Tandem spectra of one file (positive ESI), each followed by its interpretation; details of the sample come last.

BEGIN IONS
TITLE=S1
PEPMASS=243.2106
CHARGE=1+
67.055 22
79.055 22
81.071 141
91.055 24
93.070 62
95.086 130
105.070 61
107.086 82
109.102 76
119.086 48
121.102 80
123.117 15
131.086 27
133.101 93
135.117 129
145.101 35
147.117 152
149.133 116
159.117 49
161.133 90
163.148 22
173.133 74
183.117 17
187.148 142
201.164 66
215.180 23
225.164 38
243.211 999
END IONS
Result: Ion formula C18H27+; adduct and structure open. Confidence 1.00. It comes off at 4.8 min.
Peak formulas, by exact mass: 243.211: C18H27+ precursor; 215.180: C16H23+ loss of C2H4; 201.164: C15H21+ loss of C3H6; 187.148: C14H19+ loss of C4H8; 173.133: C13H17+ loss of C5H10; 163.148: C12H19+ loss of C6H8; 161.133: C12H17+ loss of C6H10; 159.117: C12H15+ loss of C6H12; 149.133: C11H17+ loss of C7H10; 147.117: C11H15+ loss of C7H12; 145.101: C11H13+ loss of C7H14; 135.117: C10H15+; 133.101: C10H13+; 131.086: C10H11+; 123.117: C9H15+; 121.102: C9H13+; 119.086: C9H11+; 109.102: C8H13+; 107.086: C8H11+; 105.070: C8H9+; 95.086: C7H11+; 93.070: C7H9+; 91.055: C7H7+; 81.071: C6H9+; 79.055: C6H7+; 67.055: C5H7+

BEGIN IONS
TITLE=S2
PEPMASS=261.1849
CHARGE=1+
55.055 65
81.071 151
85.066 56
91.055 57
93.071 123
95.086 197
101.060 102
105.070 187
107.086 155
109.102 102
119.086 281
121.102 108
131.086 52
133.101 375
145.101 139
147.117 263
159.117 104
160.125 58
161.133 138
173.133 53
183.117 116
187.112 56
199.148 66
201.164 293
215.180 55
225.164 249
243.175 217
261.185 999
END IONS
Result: Ion formula C17H25O2+; adduct and structure open. Possibly formed in the source. Confidence 1.00. It comes off at 4.8 min.
Peak formulas, by exact mass: 261.185: C17H25O2+ precursor; 243.175: C17H23O+ loss of H2O; 225.164: C17H21+ loss of 2 H2O; 215.180: C16H23+ loss of CH2O2; 201.164: C15H21+ loss of C2H4O2; 199.148: C15H19+ loss of C2H6O2; 187.112: C13H15O+ loss of C4H10O; 183.117: C14H15+ loss of C3H10O2; 173.133: C13H17+ loss of C4H8O2; 161.133: C12H17+; 160.125: C12H16+•; 159.117: C12H15+; 147.117: C11H15+; 145.101: C11H13+; 133.101: C10H13+; 131.086: C10H11+; 121.102: C9H13+; 119.086: C9H11+; 109.102: C8H13+; 107.086: C8H11+; 105.070: C8H9+; 101.060: C5H9O2+; 95.086: C7H11+; 93.071: C7H9+; 91.055: C7H7+; 85.066: C5H9O+; 81.071: C6H9+; 55.055: C4H7+

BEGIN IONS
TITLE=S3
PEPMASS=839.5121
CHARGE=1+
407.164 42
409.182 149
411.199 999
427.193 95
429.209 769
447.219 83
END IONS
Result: Unassigned. It comes off at 4.9 min.

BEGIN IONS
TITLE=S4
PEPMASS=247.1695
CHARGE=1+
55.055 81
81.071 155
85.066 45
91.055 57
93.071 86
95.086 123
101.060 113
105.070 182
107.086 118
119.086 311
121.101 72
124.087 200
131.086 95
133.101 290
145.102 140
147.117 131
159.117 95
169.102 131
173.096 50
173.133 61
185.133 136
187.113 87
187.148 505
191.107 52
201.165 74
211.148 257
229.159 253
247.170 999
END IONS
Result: Ion formula C16H23O2+; adduct and structure open. Possibly formed in the source. Confidence 1.00. It comes off at 4.9 min.
Peak formulas, by exact mass: 247.170: C16H23O2+ precursor; 229.159: C16H21O+ loss of H2O; 211.148: C16H19+ loss of 2 H2O; 201.165: C15H21+ loss of CH2O2; 191.107: C12H15O2+ loss of C4H8; 187.148: C14H19+ loss of C2H4O2; 187.113: C13H15O+ loss of C3H8O; 185.133: C14H17+ loss of C2H6O2; 173.133: C13H17+ loss of C3H6O2; 173.096: C12H13O+ loss of C4H10O; 169.102: C13H13+ loss of C3H10O2; 159.117: C12H15+ loss of C4H8O2; 147.117: C11H15+; 145.102: C11H13+; 133.101: C10H13+; 131.086: C10H11+; 121.101: C9H13+; 119.086: C9H11+; 107.086: C8H11+; 105.070: C8H9+; 101.060: C5H9O2+; 95.086: C7H11+; 93.071: C7H9+; 91.055: C7H7+; 85.066: C5H9O+; 81.071: C6H9+; 55.055: C4H7+

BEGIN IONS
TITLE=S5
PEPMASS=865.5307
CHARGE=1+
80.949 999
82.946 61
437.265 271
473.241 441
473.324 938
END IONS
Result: Not annotated. It comes off at 4.9 min.

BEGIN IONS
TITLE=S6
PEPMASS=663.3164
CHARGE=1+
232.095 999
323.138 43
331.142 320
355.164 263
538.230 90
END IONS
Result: Not annotated. It comes off at 4.9 min.

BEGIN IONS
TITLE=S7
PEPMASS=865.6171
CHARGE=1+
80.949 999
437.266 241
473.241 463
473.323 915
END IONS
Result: No annotation. It comes off at 4.9 min.

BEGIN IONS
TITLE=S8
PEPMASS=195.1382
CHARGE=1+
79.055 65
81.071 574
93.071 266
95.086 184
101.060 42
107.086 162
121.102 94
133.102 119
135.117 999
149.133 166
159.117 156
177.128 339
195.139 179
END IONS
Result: Ion formula C12H19O2+; adduct and structure open. Confidence 1.00. It comes off at 5.0 min.
Peak formulas, by exact mass: 195.139: C12H19O2+ precursor; 177.128: C12H17O+ loss of H2O; 159.117: C12H15+ loss of 2 H2O; 149.133: C11H17+ loss of CH2O2; 135.117: C10H15+ loss of C2H4O2; 133.102: C10H13+ loss of C2H6O2; 121.102: C9H13+ loss of C3H6O2; 107.086: C8H11+ loss of C4H8O2; 101.060: C5H9O2+ loss of C7H10; 95.086: C7H11+; 93.071: C7H9+; 81.071: C6H9+; 79.055: C6H7+

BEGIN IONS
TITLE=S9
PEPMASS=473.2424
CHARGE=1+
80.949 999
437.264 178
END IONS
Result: Unknown. It comes off at 5.0 min.

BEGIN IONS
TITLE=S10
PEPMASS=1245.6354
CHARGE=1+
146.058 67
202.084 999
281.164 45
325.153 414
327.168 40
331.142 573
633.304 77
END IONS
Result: Unknown. It comes off at 5.0 min.

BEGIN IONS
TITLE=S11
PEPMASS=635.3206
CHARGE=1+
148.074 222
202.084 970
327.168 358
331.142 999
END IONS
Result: No confident match or formula. It comes off at 5.0 min.

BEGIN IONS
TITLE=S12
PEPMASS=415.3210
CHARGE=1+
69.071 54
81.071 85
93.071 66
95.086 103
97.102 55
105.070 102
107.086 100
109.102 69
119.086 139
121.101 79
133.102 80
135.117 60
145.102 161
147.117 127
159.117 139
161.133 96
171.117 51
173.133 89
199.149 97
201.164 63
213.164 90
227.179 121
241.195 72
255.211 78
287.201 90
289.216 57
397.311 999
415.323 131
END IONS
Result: Ion formula C27H43O3+; adduct and structure open. Class: Steroids and steroid derivatives. Confidence 1.00. It comes off at 5.1 min.
Peak formulas, by exact mass: 415.323: C27H43O3+ precursor; 397.311: C27H41O2+ loss of H2O; 289.216: C19H29O2+; 287.201: C19H27O2+; 255.211: C19H27+; 241.195: C18H25+; 213.164: C16H21+; 201.164: C15H21+; 199.149: C15H19+; 173.133: C13H17+; 171.117: C13H15+; 161.133: C12H17+; 159.117: C12H15+; 147.117: C11H15+; 145.102: C11H13+; 135.117: C10H15+; 133.102: C10H13+; 121.101: C9H13+; 119.086: C9H11+; 109.102: C8H13+; 107.086: C8H11+; 105.070: C8H9+; 97.102: C7H13+; 95.086: C7H11+; 93.071: C7H9+; 81.071: C6H9+; 69.071: C5H9+

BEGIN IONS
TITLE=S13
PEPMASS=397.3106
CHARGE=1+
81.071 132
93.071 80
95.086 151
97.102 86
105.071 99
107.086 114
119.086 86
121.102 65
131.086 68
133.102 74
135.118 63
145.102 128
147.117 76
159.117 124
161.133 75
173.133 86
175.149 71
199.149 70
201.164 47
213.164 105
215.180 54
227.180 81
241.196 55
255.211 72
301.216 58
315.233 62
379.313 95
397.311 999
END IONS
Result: Ion formula C27H41O2+; adduct and structure open. Class: Steroids and steroid derivatives. Confidence 1.00. May be an in-source fragment of S12. It comes off at 5.1 min.
Peak formulas, by exact mass: 397.311: C27H41O2+ precursor; 315.233: C21H31O2+ loss of C6H10; 255.211: C19H27+; 241.196: C18H25+; 227.180: C17H23+; 215.180: C16H23+; 213.164: C16H21+; 201.164: C15H21+; 199.149: C15H19+; 175.149: C13H19+; 173.133: C13H17+; 161.133: C12H17+; 159.117: C12H15+; 147.117: C11H15+; 145.102: C11H13+; 135.118: C10H15+; 133.102: C10H13+; 131.086: C10H11+; 121.102: C9H13+; 119.086: C9H11+; 107.086: C8H11+; 105.071: C8H9+; 97.102: C7H13+; 95.086: C7H11+; 93.071: C7H9+; 81.071: C6H9+

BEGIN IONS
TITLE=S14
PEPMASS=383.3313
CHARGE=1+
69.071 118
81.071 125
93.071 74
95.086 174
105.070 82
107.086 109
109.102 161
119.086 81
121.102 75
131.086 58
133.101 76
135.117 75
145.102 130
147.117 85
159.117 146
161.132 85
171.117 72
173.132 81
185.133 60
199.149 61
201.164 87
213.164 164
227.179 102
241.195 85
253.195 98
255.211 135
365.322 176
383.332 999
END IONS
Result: Ion formula C27H43O+; adduct and structure open. Class: Steroids and steroid derivatives. Confidence 1.00. It comes off at 5.1 min.
Peak formulas, by exact mass: 383.332: C27H43O+ precursor; 365.322: C27H41+ loss of H2O; 255.211: C19H27+; 253.195: C19H25+; 241.195: C18H25+; 213.164: C16H21+; 201.164: C15H21+; 199.149: C15H19+; 185.133: C14H17+; 173.132: C13H17+; 171.117: C13H15+; 161.132: C12H17+; 159.117: C12H15+; 147.117: C11H15+; 145.102: C11H13+; 135.117: C10H15+; 133.101: C10H13+; 131.086: C10H11+; 121.102: C9H13+; 119.086: C9H11+; 109.102: C8H13+; 107.086: C8H11+; 105.070: C8H9+; 95.086: C7H11+; 93.071: C7H9+; 81.071: C6H9+; 69.071: C5H9+

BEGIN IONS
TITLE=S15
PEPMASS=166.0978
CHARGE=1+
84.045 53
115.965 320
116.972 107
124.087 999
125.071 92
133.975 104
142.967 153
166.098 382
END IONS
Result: C8H12N3O+; most likely C8H11N3O as [M+H]+. No structure assigned. Confidence 0.92. It comes off at 5.1 min.
Peak formulas, by exact mass: 166.098: C8H12N3O+ precursor; 125.071: C6H9N2O+ loss of C2H3N; 124.087: C6H10N3+ loss of C2H2O; 84.045: C4H6NO+ loss of C4H6N2

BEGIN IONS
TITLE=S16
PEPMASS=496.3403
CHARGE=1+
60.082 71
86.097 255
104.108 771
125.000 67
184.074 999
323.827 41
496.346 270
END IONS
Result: [M+H]+ of LPC 16:0, C24H50NO7P (rule-based lipid annotation). It comes off at 5.2 min.
Peak formulas, by exact mass: 496.346: C24H51NO7P+ precursor; 184.074: C5H15NO4P+; 125.000: C2H6O4P+; 104.108: C5H14NO+; 86.097: C5H12N+; 60.082: C3H10N+

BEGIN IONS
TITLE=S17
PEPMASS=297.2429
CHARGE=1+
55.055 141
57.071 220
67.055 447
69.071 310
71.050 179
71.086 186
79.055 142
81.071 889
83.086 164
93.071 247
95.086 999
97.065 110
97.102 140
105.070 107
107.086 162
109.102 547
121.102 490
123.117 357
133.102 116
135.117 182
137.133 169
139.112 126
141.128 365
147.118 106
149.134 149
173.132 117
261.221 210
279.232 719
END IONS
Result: Ion formula C18H33O3+; adduct and structure open. Confidence 1.00. It comes off at 5.2 min.
Peak formulas, by exact mass: 279.232: C18H31O2+ loss of H2O; 261.221: C18H29O+ loss of 2 H2O; 149.134: C11H17+; 147.118: C11H15+; 141.128: C9H17O+; 139.112: C9H15O+; 137.133: C10H17+; 135.117: C10H15+; 133.102: C10H13+; 123.117: C9H15+; 121.102: C9H13+; 109.102: C8H13+; 107.086: C8H11+; 105.070: C8H9+; 97.102: C7H13+; 97.065: C6H9O+; 95.086: C7H11+; 93.071: C7H9+; 83.086: C6H11+; 81.071: C6H9+; 79.055: C6H7+; 71.086: C5H11+; 71.050: C4H7O+; 69.071: C5H9+; 67.055: C5H7+; 57.071: C4H9+; 55.055: C4H7+

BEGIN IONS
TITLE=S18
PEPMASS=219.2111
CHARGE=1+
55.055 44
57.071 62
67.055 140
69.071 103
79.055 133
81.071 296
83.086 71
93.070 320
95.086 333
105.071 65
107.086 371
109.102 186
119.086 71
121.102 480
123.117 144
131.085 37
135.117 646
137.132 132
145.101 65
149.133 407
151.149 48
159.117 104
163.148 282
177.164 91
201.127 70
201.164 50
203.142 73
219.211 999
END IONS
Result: Ion formula C16H27+; adduct and structure open. Confidence 1.00. It comes off at 5.2 min.
Peak formulas, by exact mass: 219.211: C16H27+ precursor; 177.164: C13H21+ loss of C3H6; 163.148: C12H19+ loss of C4H8; 151.149: C11H19+ loss of C5H8; 149.133: C11H17+ loss of C5H10; 137.132: C10H17+ loss of C6H10; 135.117: C10H15+ loss of C6H12; 123.117: C9H15+ loss of C7H12; 121.102: C9H13+ loss of C7H14; 119.086: C9H11+; 109.102: C8H13+; 107.086: C8H11+; 105.071: C8H9+; 95.086: C7H11+; 93.070: C7H9+; 83.086: C6H11+; 81.071: C6H9+; 79.055: C6H7+; 69.071: C5H9+; 67.055: C5H7+; 57.071: C4H9+; 55.055: C4H7+

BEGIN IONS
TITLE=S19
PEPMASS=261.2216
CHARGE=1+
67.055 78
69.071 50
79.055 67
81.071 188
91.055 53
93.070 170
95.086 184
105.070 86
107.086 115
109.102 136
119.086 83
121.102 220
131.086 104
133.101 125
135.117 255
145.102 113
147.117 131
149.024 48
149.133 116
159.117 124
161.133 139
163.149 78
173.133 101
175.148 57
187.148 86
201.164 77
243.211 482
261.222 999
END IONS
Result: Ion formula C18H29O+; adduct and structure open. Class: Fatty Acyls. Confidence 1.00. It comes off at 5.2 min.
Peak formulas, by exact mass: 261.222: C18H29O+ precursor; 243.211: C18H27+ loss of H2O; 201.164: C15H21+ loss of C3H8O; 187.148: C14H19+ loss of C4H10O; 175.148: C13H19+ loss of C5H10O; 173.133: C13H17+ loss of C5H12O; 163.149: C12H19+ loss of C6H10O; 161.133: C12H17+; 159.117: C12H15+; 149.133: C11H17+; 147.117: C11H15+; 145.102: C11H13+; 135.117: C10H15+; 133.101: C10H13+; 131.086: C10H11+; 121.102: C9H13+; 119.086: C9H11+; 109.102: C8H13+; 107.086: C8H11+; 105.070: C8H9+; 95.086: C7H11+; 93.070: C7H9+; 91.055: C7H7+; 81.071: C6H9+; 79.055: C6H7+; 69.071: C5H9+; 67.055: C5H7+

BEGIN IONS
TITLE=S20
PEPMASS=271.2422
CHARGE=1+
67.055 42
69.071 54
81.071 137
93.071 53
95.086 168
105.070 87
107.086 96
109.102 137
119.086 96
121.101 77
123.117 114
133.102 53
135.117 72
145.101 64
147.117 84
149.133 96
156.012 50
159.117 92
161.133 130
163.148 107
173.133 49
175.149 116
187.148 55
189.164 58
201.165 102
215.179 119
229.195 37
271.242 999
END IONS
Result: Ion formula C20H31+; adduct and structure open. Confidence 1.00. It comes off at 5.3 min.
Peak formulas, by exact mass: 271.242: C20H31+ precursor; 229.195: C17H25+ loss of C3H6; 215.179: C16H23+ loss of C4H8; 201.165: C15H21+ loss of C5H10; 189.164: C14H21+ loss of C6H10; 187.148: C14H19+ loss of C6H12; 175.149: C13H19+ loss of C7H12; 173.133: C13H17+ loss of C7H14; 163.148: C12H19+; 161.133: C12H17+; 159.117: C12H15+; 149.133: C11H17+; 147.117: C11H15+; 145.101: C11H13+; 135.117: C10H15+; 133.102: C10H13+; 123.117: C9H15+; 121.101: C9H13+; 119.086: C9H11+; 109.102: C8H13+; 107.086: C8H11+; 105.070: C8H9+; 95.086: C7H11+; 93.071: C7H9+; 81.071: C6H9+; 69.071: C5H9+; 67.055: C5H7+

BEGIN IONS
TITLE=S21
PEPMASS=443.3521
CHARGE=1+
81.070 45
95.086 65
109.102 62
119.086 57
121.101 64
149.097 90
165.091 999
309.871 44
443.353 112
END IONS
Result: Ion formula C29H47O3+; adduct and structure open. Class: Prenol lipids. Confidence 1.00. It comes off at 5.3 min.
Chance of each structure: 13'-carboxy-alpha-tocopherol, Cc1c(C)c2c(c(C)c1O)CCC(C)(CCCC(C)CCCC(C)CCCC(C)C(=O)O)O2 as [M+H-H2O]+: 0.09; CC(C)=CCCC(C)=CCCC(C)=CCCC(C)(O)CCc1c(C)c(C)c(O)c(O)c1C as [M+H]+: 0.06; CC(C)=CCCC(C)=CCCC(C)=CCCC(C)(O)CCc1c(C)c(O)c(C)c(C)c1O as [M+H]+: 0.06; CC(C)=CCCC(C)=CCCC(C)=CCCC(C)(O)CCc1c(C)c(C)c(C)c(O)c1O as [M+H]+: 0.05; something else: 0.74
Peak formulas, by exact mass: 443.353: C29H47O3+ precursor; 165.091: C10H13O2+; 149.097: C10H13O+; 121.101: C9H13+; 119.086: C9H11+; 109.102: C8H13+; 95.086: C7H11+; 81.070: C6H9+

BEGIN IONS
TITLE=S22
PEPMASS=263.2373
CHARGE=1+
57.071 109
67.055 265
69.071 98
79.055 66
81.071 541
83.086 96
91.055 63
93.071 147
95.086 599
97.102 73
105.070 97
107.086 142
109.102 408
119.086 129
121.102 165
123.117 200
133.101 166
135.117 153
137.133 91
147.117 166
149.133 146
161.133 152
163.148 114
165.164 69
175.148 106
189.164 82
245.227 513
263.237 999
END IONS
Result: Ion formula C18H31O+; adduct and structure open. Class: Fatty Acyls. Confidence 1.00. It comes off at 5.4 min.
Peak formulas, by exact mass: 263.237: C18H31O+ precursor; 245.227: C18H29+ loss of H2O; 189.164: C14H21+ loss of C4H10O; 175.148: C13H19+ loss of C5H12O; 165.164: C12H21+ loss of C6H10O; 163.148: C12H19+; 161.133: C12H17+; 149.133: C11H17+; 147.117: C11H15+; 137.133: C10H17+; 135.117: C10H15+; 133.101: C10H13+; 123.117: C9H15+; 121.102: C9H13+; 119.086: C9H11+; 109.102: C8H13+; 107.086: C8H11+; 105.070: C8H9+; 97.102: C7H13+; 95.086: C7H11+; 93.071: C7H9+; 91.055: C7H7+; 83.086: C6H11+; 81.071: C6H9+; 79.055: C6H7+; 69.071: C5H9+; 67.055: C5H7+; 57.071: C4H9+

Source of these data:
Sample origin: Homo sapiens
Acquired on: Q Exactive
This injection: clinical group: rheumatoid arthritis; time: visit T2; treatment: anti-inflammatory diet; method: C18 reverse phase, ESI positive, Q Exactive; extract: methanol-water (1:1); material: feces
Dataset: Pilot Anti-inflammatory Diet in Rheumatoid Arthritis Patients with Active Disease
Keywords: rheumatoid arthritis, diet
Repository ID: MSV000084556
